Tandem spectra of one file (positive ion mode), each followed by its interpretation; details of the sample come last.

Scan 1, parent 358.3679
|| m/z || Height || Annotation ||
|| 340.3579 || 999 || C22H46NO+ loss of H2O ||
|| 310.3461 || 360 || C21H44N+ loss of CH4O2 ||
|| 322.3483 || 139 || C22H44N+ loss of 2 H2O ||
|| 341.3611 || 131 ||  ||
|| 311.3515 || 118 ||  ||
|| 95.0863 || 71 || C7H11+ ||
|| 296.3334 || 65 ||  ||
|| 109.1022 || 55 ||  ||
|| 81.0704 || 43 || C6H9+ ||
|| 297.2669 || 40 ||  ||
|| 323.3524 || 36 ||  ||
Identity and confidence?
Likely formula C22H47NO2 ([M+H]+, ion C22H48NO2+). Estimated probability 0.98. tR 489 s.

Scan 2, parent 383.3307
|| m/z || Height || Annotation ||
|| 365.3214 || 999 || C27H41+ loss of H2O ||
|| 211.1478 || 986 || C16H19+ ||
|| 197.1323 || 892 || C15H17+ ||
|| 157.1007 || 839 || C12H13+ ||
|| 213.1630 || 652 || C16H21+ ||
|| 225.1634 || 621 || C17H21+ ||
|| 383.3307 || 525 || C27H43O+ precursor ||
|| 183.1169 || 516 || C14H15+ ||
|| 159.1168 || 503 || C12H15+ ||
|| 185.1311 || 503 || C14H17+ ||
|| 199.1478 || 491 || C15H19+ ||
|| 253.1946 || 467 || C19H25+ ||
|| 239.1800 || 375 || C18H23+ ||
|| 169.0999 || 374 || C13H13+ ||
|| 366.3237 || 301 ||  ||
|| 171.1159 || 290 || C13H15+ ||
|| 173.1314 || 275 || C13H17+ ||
|| 145.1013 || 272 || C11H13+ ||
Identity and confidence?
Composition C27H43O+; not identified further. Estimated probability 1.00. tR 498 s.
Structure candidates, most likely first: CC(C)CCCC(C)C1CC=C2C3=C(CCC21C)C1(C)CCC(O)CC1=CC3 as [M+H]+, p=0.08; CC(C)CCCC(C)C1CCC2C3C(O)C=C4CC(O)CCC4(C)C3CC(O)C12C as [M+H-2H2O]+, p=0.06; something else, p=0.86

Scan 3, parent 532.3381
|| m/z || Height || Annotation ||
|| 391.3199 || 999 || C25H43O3+ ||
|| 392.3251 || 325 ||  ||
|| 173.0810 || 107 || C8H13O4+ ||
|| 266.2841 || 85 || C18H36N+ ||
|| 393.3057 || 73 ||  ||
|| 95.0859 || 62 || C7H11+ ||
|| 364.2616 || 61 ||  ||
|| 135.1169 || 56 || C10H15+ ||
|| 109.1026 || 53 ||  ||
|| 81.0702 || 47 || C6H9+ ||
|| 155.0074 || 41 ||  ||
|| 529.3161 || 36 ||  ||
|| 360.3257 || 35 ||  ||
|| 104.1075 || 33 ||  ||
|| 107.0835 || 33 ||  ||
|| 99.0441 || 32 ||  ||
|| 395.3123 || 30 ||  ||
What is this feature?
lysophosphatidylethanolamine; LPE 22:3; C27H50NO7P; [M+H]+. tR 452 s.

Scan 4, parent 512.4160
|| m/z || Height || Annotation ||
|| 133.0858 || 999 || C6H13O3+ ||
|| 327.1996 || 659 || C14H31O8+ ||
|| 89.0600 || 377 || C4H9O2+ ||
|| 177.1114 || 301 || C8H17O4+ ||
|| 283.1736 || 101 || C12H27O7+ ||
|| 239.1495 || 99 || C10H23O6+ ||
|| 134.0904 || 87 ||  ||
|| 328.2021 || 80 ||  ||
|| 178.1162 || 74 ||  ||
|| 221.1352 || 64 ||  ||
|| 184.0746 || 53 ||  ||
|| 131.0724 || 46 ||  ||
What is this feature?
Likely formula C26H54O8 ([M+NH4]+, ion C26H58NO8+). Estimated probability 0.94. tR 465 s.
Structure candidates for C26H54O8 [M+NH4]+, most likely first: Dodecylheptaglycol, CCCCCCCCCCCCOCCOCCOCCOCCOCCOCCOCCO, p=0.38; CCCCCCCCCCC(C)OCCOCCOCCOCCOCCOCCOCCO (in silico), p=0.04; CCCCCCCC(CCCC)OCCOCCOCCOCCOCCOCCOCCO, p=0.04; something else, p=0.54

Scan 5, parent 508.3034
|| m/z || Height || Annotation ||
|| 367.2838 || 999 || C22H39O4+ ||
|| 368.2870 || 267 ||  ||
|| 184.0725 || 116 || C5H15NO4P+ ||
|| 308.2939 || 66 || C20H38NO+ ||
|| 135.1162 || 49 || C10H15+ ||
|| 265.2515 || 48 || C18H33O+ ||
|| 104.1071 || 45 || C5H14NO+ ||
|| 369.2845 || 45 ||  ||
|| 121.1006 || 35 ||  ||
|| 97.1029 || 31 ||  ||
Which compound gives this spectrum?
Composition C24H47NO8P+; not identified further. Estimated probability 1.00. tR 442 s.

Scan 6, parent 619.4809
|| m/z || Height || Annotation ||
|| 184.0722 || 999 || C5H15NO4P+ ||
|| 540.0047 || 677 ||  ||
|| 558.0151 || 222 ||  ||
|| 477.9878 || 212 ||  ||
|| 475.9932 || 121 ||  ||
|| 393.9713 || 115 ||  ||
|| 455.9864 || 108 ||  ||
|| 415.9720 || 73 ||  ||
|| 413.9766 || 55 ||  ||
|| 541.0151 || 54 ||  ||
|| 185.0763 || 43 ||  ||
|| 289.9410 || 38 ||  ||
|| 351.9602 || 37 ||  ||
|| 331.9546 || 36 ||  ||
|| 125.0010 || 34 ||  ||
|| 457.9842 || 32 ||  ||
What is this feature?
sphingomyelin; SM 28:1;O2; C33H67N2O6P; [M+H]+. tR 500 s.

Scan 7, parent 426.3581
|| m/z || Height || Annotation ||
|| 426.3572 || 999 || C25H48NO4+ precursor ||
|| 85.0294 || 799 || C4H5O2+ ||
|| 144.1012 || 153 || C7H14NO2+ ||
|| 367.2871 || 96 ||  ||
|| 265.2530 || 50 || C18H33O+ ||
|| 86.0321 || 41 ||  ||
|| 135.1176 || 41 || C10H15+ ||
|| 83.0859 || 39 ||  ||
|| 311.2230 || 39 || C18H31O4+ ||
|| 283.1979 || 32 ||  ||
|| 95.0871 || 31 ||  ||
Identity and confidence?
[M+H]+ of CAR 18:1, C25H47NO4; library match, given at the level the spectrum supports. Double-bond position and branching are not determined. tR 454 s.

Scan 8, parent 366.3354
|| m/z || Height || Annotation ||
|| 307.2633 || 999 || C20H35O2+ loss of C3H9N ||
|| 308.2649 || 284 ||  ||
|| 366.3381 || 206 || C23H44NO2+ precursor ||
|| 95.0855 || 75 || C7H11+ ||
|| 81.0683 || 52 ||  ||
|| 123.1166 || 45 || C9H15+ ||
|| 121.1013 || 44 || C9H13+ ||
Identity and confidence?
Likely formula C23H44NO2 ([M]+, ion C23H44NO2+). Estimated probability 0.91. tR 449 s.

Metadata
Source given for the study: food metagenome
Mass spectrometer: maXis
Sample: material: rabbit ear (ear cross section); method: dilution 5x
Data set: GFOP - subsets - Qemistree
Tags: food, global foodomics
Repository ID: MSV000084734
